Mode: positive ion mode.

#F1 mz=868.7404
<575.502, 1000>(C37H67O4+) <868.736, 923>(C55H98NO6+ precursor) <595.471, 645>(C39H63O4+) <547.470, 610>(C35H63O4+) <571.471, 540>(C37H63O4+) <573.486, 418>(C37H65O4+) <851.709, 380>(C55H95O6+) <259.206, 277>(C18H27O+) <313.274, 169>(C19H37O3+) <261.221, 165>(C18H29O+) <287.236, 161>(C20H31O+) <576.505, 148> <161.133, 138>(C12H17+) <337.273, 123>(C21H37O3+) <596.474, 122> <597.487, 116>(C39H65O4+) <95.085, 114>(C7H11+) <548.477, 105>(C35H64O4+•)
ID: [M+NH4]+ of TG 52:6, C55H94O6 (rule-based lipid annotation).

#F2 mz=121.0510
<121.051, 1000>(C5H5N4+ precursor) <94.040, 533>(C4H4N3+) <67.029, 143>(C3H3N2+) <52.018, 61>(C3H2N+) <43.029, 38> <65.039, 14> <53.014, 8> <91.054, 7> <92.898, 7> <77.012, 6>
ID: C5H4N4, seen as [M+H]+. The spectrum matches Purine, c1ncc2nc[nH]c2n1 (MSI level 2). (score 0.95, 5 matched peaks).

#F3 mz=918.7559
<918.752, 1000>(C59H100NO6+ precursor) <599.501, 775>(C39H67O4+) <597.487, 548>(C39H65O4+) <621.486, 412>(C41H65O4+) <623.500, 388>(C41H67O4+) <901.722, 344> <337.274, 196>(C21H37O3+) <287.238, 148> <619.527, 139>(C39H71O5+) <285.219, 132> <203.178, 124>(C15H23+) <600.506, 121> <267.212, 117> <269.227, 107>(C20H29+) <95.087, 98> <187.147, 92> <598.490, 91> <121.101, 81>(C9H13+)
ID: [M+NH4]+ of TG 56:9, C59H96O6 (rule-based lipid annotation).

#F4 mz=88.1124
<46.065, 1000>(C2H8N+) <43.055, 685>(C3H7+) <41.039, 450>(C3H5+) <44.050, 174>(C2H6N+) <88.111, 156>(C5H14N+ precursor) <58.065, 109>(C3H8N+) <60.080, 58>(C3H10N+) <55.934, 32> <43.019, 28> <45.058, 26> <55.955, 20> <44.962, 15> <53.939, 14> <42.035, 14> <70.941, 11>
ID: Likely formula C5H13N ([M+H]+, ion C5H14N+). Class: Organonitrogen compounds.
Possible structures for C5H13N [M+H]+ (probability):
N-ethylpropan-1-amine, CCCNCC (16%)
N,N-dimethylpropan-1-amine, CCCN(C)C (8%)
N-ethylpropan-2-amine, CCNC(C)C (4%)
methanidyl-methyl-propan-2-ylazanium, [CH2-][NH+](C)C(C)C (3%)
not listed (69%)

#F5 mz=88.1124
<46.066, 1000>(C2H8N+) <41.039, 418>(C3H5+) <43.055, 408>(C3H7+) <44.050, 152>(C2H6N+) <60.081, 71>(C3H10N+) <88.111, 68> <58.065, 24> <59.930, 19> <45.034, 14> <42.035, 13> <55.934, 12> <54.041, 11> <41.064, 11>
ID: Best ion formula, uncertain: C5H14N+. Class: Organonitrogen compounds.

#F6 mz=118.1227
<44.050, 1000>(C2H6N+) <72.081, 777>(C4H10N+) <58.066, 661>(C3H8N+) <100.112, 606>(C6H14N+) <45.034, 469>(C2H5O+) <59.073, 365> <118.121, 208> <67.935, 125> <76.932, 118> <68.941, 108> <85.938, 107> <74.096, 101>(C4H12N+) <72.936, 86> <73.937, 84> <88.940, 82> <71.928, 71> <90.091, 45> <75.925, 41>
ID: Level 3: C6H15NO | [M+H]+ | N,N-Diethylethanolamine or isomer | CCN(CC)CCO. Class: Organic nitrogen compounds / Organonitrogen compounds. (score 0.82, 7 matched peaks).

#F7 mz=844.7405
<573.487, 1000>(C37H65O4+) <547.470, 557>(C35H63O4+) <844.735, 276>(C53H98NO6+ precursor) <574.491, 154> <827.709, 92>(C53H95O6+) <548.475, 91> <545.453, 71> <311.259, 53> <263.237, 50>(C18H31O+) <83.085, 41>(C6H11+) <575.507, 38> <599.505, 32> <601.520, 26> <828.711, 24> <95.086, 20> <81.069, 18> <237.224, 16> <85.100, 15>
ID: [M+NH4]+ of TG 50:4, C53H94O6 (rule-based lipid annotation).

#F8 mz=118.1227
<44.050, 1000>(C2H6N+) <72.081, 675>(C4H10N+) <45.034, 609>(C2H5O+) <58.065, 401>(C3H8N+) <100.112, 386>(C6H14N+) <74.096, 224>(C4H12N+) <59.073, 224> <67.935, 197> <118.122, 129>(C6H16NO+ precursor) <85.942, 85> <72.939, 62> <68.934, 53> <47.018, 53> <71.929, 40> <46.066, 40> <61.927, 40> <100.930, 37> <76.931, 36>
ID: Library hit: N,N-Diethylethanolamine; C6H15NO; [M+H]+; CCN(CC)CCO. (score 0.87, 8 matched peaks).

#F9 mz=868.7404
<547.470, 1000>(C35H63O4+) <868.735, 756>(C55H98NO6+ precursor) <571.471, 396>(C37H63O4+) <601.518, 342>(C39H69O4+) <287.237, 287>(C20H31O+) <623.500, 263>(C41H67O4+) <851.712, 227>(C55H95O6+) <573.485, 200>(C37H65O4+) <595.470, 181>(C39H63O4+) <269.226, 169>(C20H29+) <285.243, 167> <575.502, 135>(C37H67O4+) <203.180, 129> <337.275, 127>(C24H35N+•) <548.476, 125> <549.488, 125>(C35H65O4+) <81.069, 98>(C6H9+) <569.464, 87>
ID: Level 3: TG 52:6 | C55H94O6 | [M+NH4]+. Only the total of carbons and double bonds is known.

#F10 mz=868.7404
<547.470, 1000>(C35H63O4+) <868.737, 678>(C55H98NO6+ precursor) <571.469, 376>(C37H63O4+) <287.235, 287> <851.708, 258> <623.503, 251>(C41H67O4+) <573.486, 244>(C37H65O4+) <601.520, 222>(C39H69O4+) <595.470, 201>(C39H63O4+) <203.179, 159>(C15H23+) <548.475, 149> <269.226, 113>(C20H29+) <285.240, 112> <337.273, 110>(C21H37O3+) <549.488, 90>(C35H65O4+) <569.454, 88>(C37H61O4+) <575.503, 87>(C37H67O4+) <597.483, 86>
ID: triacylglycerol; TG 52:6; C55H94O6; [M+NH4]+.

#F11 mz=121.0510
<121.051, 1000>(C5H5N4+ precursor) <94.040, 596>(C4H4N3+) <67.029, 211>(C3H3N2+) <52.018, 60>(C3H2N+) <43.030, 26> <77.013, 9>(C4HN2+)
ID: Putatively Purine (C5H4N4, [M+H]+): c1ncnc2[nH]cnc12. Class: Organoheterocyclic compounds / Imidazopyrimidines. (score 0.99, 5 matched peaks).

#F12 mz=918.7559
<918.752, 1000>(C59H100NO6+ precursor) <573.486, 789>(C37H65O4+) <599.499, 325> <597.488, 265>(C39H65O4+) <621.485, 260>(C41H65O4+) <901.727, 217>(C59H97O6+) <623.501, 180>(C41H67O4+) <619.471, 162>(C41H63O4+) <647.502, 156>(C43H67O4+) <619.524, 154> <337.273, 148>(C21H37O3+) <263.237, 124>(C18H31O+) <203.179, 123>(C15H23+) <600.504, 121> <625.513, 98> <335.261, 97>(C24H33N+•) <147.117, 96>(C11H15+) <571.470, 88>(C37H63O4+)
ID: Level 3: TG 56:9 | C59H96O6 | [M+NH4]+.

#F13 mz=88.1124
<46.065, 1000>(C2H8N+) <41.039, 484>(C3H5+) <43.054, 474>(C3H7+) <60.081, 297>(C3H10N+) <88.112, 234>(C5H14N+ precursor) <44.050, 191>(C2H6N+) <45.033, 37> <55.934, 37> <55.956, 26> <42.046, 24> <71.050, 21> <72.997, 21> <59.036, 18> <43.017, 15> <69.934, 11> <71.988, 11>
ID: Likely formula C5H13N ([M+H]+, ion C5H14N+). Class: Organonitrogen compounds.
Possible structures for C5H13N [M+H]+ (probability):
N-ethylpropan-1-amine, CCCNCC (16%)
N,N-dimethylpropan-1-amine, CCCN(C)C (8%)
N-ethylpropan-2-amine, CCNC(C)C (4%)
methanidyl-methyl-propan-2-ylazanium, [CH2-][NH+](C)C(C)C (3%)
not listed (69%)

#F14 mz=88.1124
<46.066, 1000>(C2H8N+) <43.055, 555>(C3H7+) <41.039, 306>(C3H5+) <44.050, 220>(C2H6N+) <88.111, 196>(C5H14N+ precursor) <60.081, 106>(C3H10N+) <55.934, 74> <55.958, 35> <44.022, 27> <61.008, 19> <58.065, 18> <70.940, 16> <43.028, 15> <72.997, 14> <57.933, 12>
ID: Best ion formula, uncertain: C5H14N+. Class: Organonitrogen compounds.

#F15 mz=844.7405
<547.471, 1000>(C35H63O4+) <573.486, 699>(C37H65O4+) <844.736, 343>(C53H98NO6+ precursor) <545.455, 291>(C35H61O4+) <601.518, 250>(C39H69O4+) <599.502, 189>(C39H67O4+) <827.710, 149>(C53H95O6+) <548.475, 133> <574.489, 113> <263.237, 85>(C18H31O+) <546.459, 47> <828.716, 36> <600.504, 33> <602.523, 30> <95.085, 30> <81.070, 27> <575.501, 24> <311.259, 20>
ID: Level 3: TG 50:4 | C53H94O6 | [M+NH4]+. Only the total of carbons and double bonds is known.

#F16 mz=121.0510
<121.051, 1000>(C5H5N4+ precursor) <94.040, 553>(C4H4N3+) <67.030, 205>(C3H3N2+) <52.018, 76>(C3H2N+) <43.030, 44> <77.039, 16> <40.018, 8>(C2H2N+) <78.035, 8>
ID: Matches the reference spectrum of Purine. Formula C5H4N4, ion [M+H]+, structure c1ncc2nc[nH]c2n1. (Organoheterocyclic compounds > Imidazopyrimidines). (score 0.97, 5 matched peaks).

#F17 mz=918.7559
<918.750, 1000>(C59H100NO6+ precursor) <573.488, 675>(C37H65O4+) <597.487, 324>(C39H65O4+) <647.501, 263>(C43H67O4+) <599.503, 192>(C39H67O4+) <621.488, 183>(C41H65O4+) <901.723, 167> <623.500, 123> <617.510, 119> <81.069, 115>(C6H9+) <574.488, 111> <203.181, 106> <311.255, 105> <287.239, 105> <201.164, 100>(C15H21+) <311.233, 99> <293.228, 94> <121.101, 84>(C9H13+)
ID: Level 3: TG 56:9 | C59H96O6 | [M+NH4]+.

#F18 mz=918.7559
<918.750, 1000>(C59H100NO6+ precursor) <573.487, 944>(C37H65O4+) <597.487, 546>(C39H65O4+) <311.250, 242> <599.499, 237> <901.735, 234> <647.506, 216> <621.486, 209>(C41H65O4+) <574.491, 191> <287.238, 143> <203.178, 125>(C15H23+) <617.513, 89>(C39H69O5+) <201.164, 87>(C15H21+) <850.691, 85>(C54H92NO6+) <623.513, 83> <267.209, 75> <598.494, 75> <263.234, 74>
ID: Level 3: TG 56:9 | C59H96O6 | [M+NH4]+.

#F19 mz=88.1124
<46.066, 1000>(C2H8N+) <43.054, 838>(C3H7+) <41.039, 510>(C3H5+) <44.050, 253>(C2H6N+) <60.081, 191>(C3H10N+) <88.113, 72> <55.934, 72> <55.957, 52> <58.066, 51> <59.930, 42> <43.019, 40> <56.058, 18> <69.933, 15> <56.048, 15>
ID: Best ion formula, uncertain: C5H14N+. Class: Organonitrogen compounds.

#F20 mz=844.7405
<547.472, 1000>(C35H63O4+) <599.503, 515>(C39H67O4+) <844.738, 243>(C53H98NO6+ precursor) <827.712, 163>(C53H95O6+) <548.475, 141> <600.505, 82> <573.487, 59>(C37H65O4+) <263.237, 51>(C18H31O+) <545.456, 42>(C35H61O4+) <828.714, 40> <261.222, 27> <549.487, 26> <81.070, 24> <95.085, 20> <285.242, 20> <337.274, 19> <67.054, 17> <109.101, 16>
ID: Lipid: TG 50:4 (C53H94O6, [M+NH4]+). Only the total of carbons and double bonds is known.

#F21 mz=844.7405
<547.472, 1000>(C35H63O4+) <599.503, 510>(C39H67O4+) <844.738, 243>(C53H98NO6+ precursor) <827.711, 159>(C53H95O6+) <548.474, 130> <600.506, 80> <263.237, 65>(C18H31O+) <573.487, 60>(C37H65O4+) <545.456, 46>(C35H61O4+) <828.712, 44> <549.486, 31> <261.221, 28> <245.227, 23> <81.070, 22> <285.242, 22> <95.085, 21> <601.518, 15> <109.101, 15>
ID: Level 3: TG 50:4 | C53H94O6 | [M+NH4]+. Only the total of carbons and double bonds is known.

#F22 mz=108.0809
<108.081, 1000>(C7H10N+ precursor) <67.055, 305>(C5H7+) <41.039, 256>(C3H5+) <65.038, 170>(C5H5+) <92.050, 140>(C6H6N+) <79.054, 68>(C6H7+) <81.056, 44> <80.048, 29>(C5H6N+) <63.000, 25> <65.025, 24> <68.051, 21> <93.058, 20> <106.066, 16> <66.047, 13> <42.033, 12>(C2H4N+) <67.085, 11>
ID: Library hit: 2,6-Dimethylpyridine; C7H9N; [M+H]+; Cc1cccc(C)n1. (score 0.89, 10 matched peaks).

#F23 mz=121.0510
<121.051, 1000>(C5H5N4+ precursor) <94.040, 584>(C4H4N3+) <67.029, 165>(C3H3N2+) <52.018, 34>(C3H2N+) <43.029, 21> <65.038, 10> <67.053, 9> <40.018, 8>(C2H2N+) <42.034, 8> <77.039, 8> <63.928, 6>
ID: Neutral formula C5H4N4 ([M+H]+); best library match Purine, SMILES c1nc2cncnc2[nH]1. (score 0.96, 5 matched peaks).

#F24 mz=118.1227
<44.050, 1000>(C2H6N+) <58.065, 340>(C3H8N+) <45.034, 324>(C2H5O+) <59.073, 284> <72.081, 272>(C4H10N+) <74.096, 204>(C4H12N+) <100.112, 200>(C6H14N+) <118.122, 120>(C6H16NO+ precursor) <72.937, 92> <67.935, 81> <76.933, 80> <59.931, 75> <68.941, 42> <53.937, 34> <46.065, 32>(C2H8N+) <71.929, 32> <116.106, 24> <41.039, 23>
ID: [M+H]+ of C6H15NO. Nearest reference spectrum N,N-Diethylethanolamine, CCN(CC)CCO; the fit is partial, so an isomer is as likely. (Organonitrogen compounds). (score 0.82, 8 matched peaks).

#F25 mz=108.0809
<108.080, 1000>(C7H10N+ precursor) <67.054, 269>(C5H7+) <92.049, 215>(C6H6N+) <65.038, 204>(C5H5+) <41.039, 96>(C3H5+) <77.037, 39> <68.043, 29> <59.072, 25> <80.048, 24> <42.033, 16> <81.058, 9>
ID: The ion is C7H10N+. Class: Pyridines and derivatives.

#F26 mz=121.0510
<121.051, 1000>(C5H5N4+ precursor) <94.040, 642>(C4H4N3+) <67.029, 214>(C3H3N2+) <52.018, 70>(C3H2N+) <43.029, 27> <40.019, 17>(C2H2N+) <65.038, 10> <77.013, 9>(C4HN2+) <77.039, 8>
ID: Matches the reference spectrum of Purine. Formula C5H4N4, ion [M+H]+, structure c1ncc2nc[nH]c2n1. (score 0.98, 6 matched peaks).

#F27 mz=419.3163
<71.086, 1000>(C5H11+) <149.023, 896>(C8H5O3+) <85.101, 590>(C6H13+) <57.070, 358>(C4H9+) <43.055, 136>(C3H7+) <150.026, 45> <419.315, 42>(C26H43O4+ precursor) <264.924, 41> <311.796, 35> <200.033, 29> <138.098, 29> <127.145, 20> <256.983, 17> <341.817, 17> <167.029, 16> <280.824, 15> <360.148, 14> <204.808, 14>
ID: Neutral formula C26H42O4 ([M+H]+); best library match Bis(3,5,5-trimethylhexyl) phthalate, SMILES CC(CCOC(=O)c1ccccc1C(=O)OCCC(C)CC(C)(C)C)CC(C)(C)C. Regioisomers cannot be ruled out by MS2. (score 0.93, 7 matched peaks).

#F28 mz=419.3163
<71.086, 1000>(C5H11+) <149.023, 661>(C8H5O3+) <57.070, 546>(C4H9+) <85.101, 369>(C6H13+) <43.054, 139>(C3H7+) <127.147, 52> <72.089, 51> <167.034, 42>(C8H7O4+) <41.039, 40> <368.804, 37> <278.808, 33> <281.812, 30> <312.809, 23> <128.150, 22> <327.265, 20> <83.084, 19> <324.808, 17> <150.031, 17>
ID: Bis(3,5,5-trimethylhexyl) phthalate, C26H42O4, [M+H]+, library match (level 2). SMILES O(CCC(C)CC(C)(C)C)C(=O)c1ccccc1C(=O)OCCC(C)CC(C)(C)C The spectrum does not separate it from Maxacalcitol (C=C1C(=CC=C2CCCC3(C)C2CCC3C(C)OCCC(C)(C)O)CC(O)CC1O). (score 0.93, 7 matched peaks).

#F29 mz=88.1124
<46.066, 1000>(C2H8N+) <43.054, 567>(C3H7+) <41.039, 252>(C3H5+) <44.050, 248>(C2H6N+) <60.081, 119>(C3H10N+) <88.112, 67>(C5H14N+ precursor) <58.065, 47>(C3H8N+) <55.935, 34> <59.931, 22> <43.019, 16> <61.009, 12>
ID: Best ion formula, uncertain: C5H14N+. Class: Organonitrogen compounds.

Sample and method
Organism or sample type: Homo sapiens
Mass spectrometer: 6545 Q-TOF LC/MS
Study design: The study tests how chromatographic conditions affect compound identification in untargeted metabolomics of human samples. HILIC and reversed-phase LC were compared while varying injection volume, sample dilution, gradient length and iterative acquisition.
Dose: 25 uL injection
Data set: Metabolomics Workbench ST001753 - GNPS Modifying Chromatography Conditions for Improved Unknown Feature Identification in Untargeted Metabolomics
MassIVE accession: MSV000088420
